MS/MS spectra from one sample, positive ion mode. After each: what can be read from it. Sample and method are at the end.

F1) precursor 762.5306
strong (>30%): 184.0734 [C5H15NO4P+]
medium (5-30%): 185.0790 577.5169 [C37H69O4+] 578.5227 760.5825
weak (<5%): 125.0007 186.0768 758.5634 759.5692 762.5384
C40H77NO10P+; most likely C40H76NO10P as [M+H]+. No structure assigned. Estimated probability 0.95. Retention time: 639 s.

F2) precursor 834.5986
strong (>30%): 184.0733 [C5H15NO4P+]
medium (5-30%): 575.5020 [C37H67O4+] 649.5132 650.5131 651.5364 [C43H71O4+] 652.5387 832.5972 834.6065 [precursor]
weak (<5%): 125.0013 149.1301 185.0753 186.0787 207.9980 341.3042 577.5204 [C37H69O4+] 651.4820 653.5767 671.6485 831.6959 832.5095
Level 3: PC 40:6 | C48H84NO8P | [M+H]+. Only the total of carbons and double bonds is known. Retention time: 609 s.

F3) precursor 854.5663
strong (>30%): 146.9822 [C2H5NaO4P+] 184.0743 671.4948 795.4900 [C45H73NaO8P+] 854.5676 [precursor]
medium (5-30%): 86.0980 283.0167 577.5326 649.5257 650.5259 672.4467 672.5044 673.5288 674.5247 796.4941 797.5068 [C45H75NaO8P+] 852.5209 852.5692
weak (<5%): 175.1295 651.5580 652.5287 836.0366
The ion is C48H82NNaO8P+. Estimated probability 0.97. Retention time: 659 s.

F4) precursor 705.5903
strong (>30%): 184.0738 [C5H15NO4P+]
medium (5-30%): 124.9999 [C2H6O4P+] 703.5767 705.5933 [precursor]
weak (<5%): 185.0745 544.4875
sphingomyelin; SM 34:0;O2; C39H81N2O6P; [M+H]+. Only the total of carbons and double bonds is known. Retention time: 642 s.

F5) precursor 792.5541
strong (>30%): 184.0734 [C5H15NO4P+]
medium (5-30%): 185.0766 603.5455 605.5522 606.5553 651.5378 652.5372 788.6162 789.6191 790.5749 792.5604 [precursor]
weak (<5%): 124.9988 339.2928 352.2810 604.5418 607.5558 653.5325
The ion is C45H79NO8P+. Class: Glycerophospholipids. Estimated probability 0.97. Retention time: 639 s.

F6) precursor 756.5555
strong (>30%): 184.0741 [C5H15NO4P+]
medium (5-30%): 185.0776 756.5538 [precursor]
weak (<5%): 124.9984
Fragments are those of a phosphatidylcholine. Mass fits PC 34:3, C42H78NO8P, as [M+H]+. Retention time: 616 s.

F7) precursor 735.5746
strong (>30%): 379.2814 [C21H40NaO4+]
medium (5-30%): 184.0738 [C9H12O4+•] 380.2857
weak (<5%): 381.2899
The ion is C42H80NaO8+. Class: Glycerolipids. Estimated probability 0.95. Retention time: 571 s.

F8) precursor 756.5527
strong (>30%): 184.0731 [C5H15NO4P+]
medium (5-30%): 185.0766 756.5563 [precursor]
weak (<5%): 124.9990 [C2H6O4P+] 754.5786
Lipid: PC 34:3 (C42H78NO8P, [M+H]+). Only the total of carbons and double bonds is known. Retention time: 577 s.

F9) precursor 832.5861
strong (>30%): 184.0736 [C5H15NO4P+]
medium (5-30%): 185.0775 832.5840 [precursor]
weak (<5%): 124.9982 649.5181 651.5303 828.5564 829.5558
Fragments are those of a phosphatidylcholine. Mass fits PC 40:7, C48H82NO8P, as [M+H]+. Sum composition; the individual chains are not resolved. Retention time: 647 s.

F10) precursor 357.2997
strong (>30%): 247.2430 265.2531 [C18H33O+] 339.2903 [C21H39O3+]
medium (5-30%): 81.0700 [C6H9+] 83.0847 [C6H11+] 93.0666 95.0852 [C7H11+] 97.0644 [C6H9O+] 97.1008 [C7H13+] 109.1008 [C8H13+] 111.1163 [C8H15+] 121.1017 [C9H13+] 135.1156 149.1343 265.0129 266.2557 283.2642 [C18H35O2+] 337.2047 340.2925 355.1494 355.2827 357.3003 [precursor]
C21H41O4+; most likely C21H40O4 as [M+H]+. No structure assigned. Class: Glycerolipids. Estimated probability 0.96. Retention time: 572 s.

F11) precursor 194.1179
strong (>30%): 135.0444 [C8H7O2+] 194.1180 [precursor]
medium (5-30%): 95.0496 [C6H7O+] 167.0668
The ion is C11H16NO2+. Estimated probability 0.99. Retention time: 617 s.

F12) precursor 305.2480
strong (>30%): 305.2487 [precursor]
medium (5-30%): 121.1005 [C9H13+] 221.1539 [C14H21O2+] 287.2367 [C20H31O+]
weak (<5%): 93.0706 [C7H9+] 95.0852 [C7H11+] 107.0856 [C8H11+] 119.0845 [C9H11+] 133.1040 135.1166 [C10H15+] 137.1305 145.1024 171.1165 175.1119 [C12H15O+] 175.1487 [C13H19+] 177.1652 193.1206 203.1419 207.1396 235.1713 259.2054 [C18H27O+] 269.2257 [C20H29+]
The ion is C20H33O2+. Estimated probability 1.00. Retention time: 566 s.

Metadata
Source: Mus musculus
Acquired on: Bruker impact HD (Q-TOF)
Material: fetal intestine
Time: embryonic day 17.5
Dataset: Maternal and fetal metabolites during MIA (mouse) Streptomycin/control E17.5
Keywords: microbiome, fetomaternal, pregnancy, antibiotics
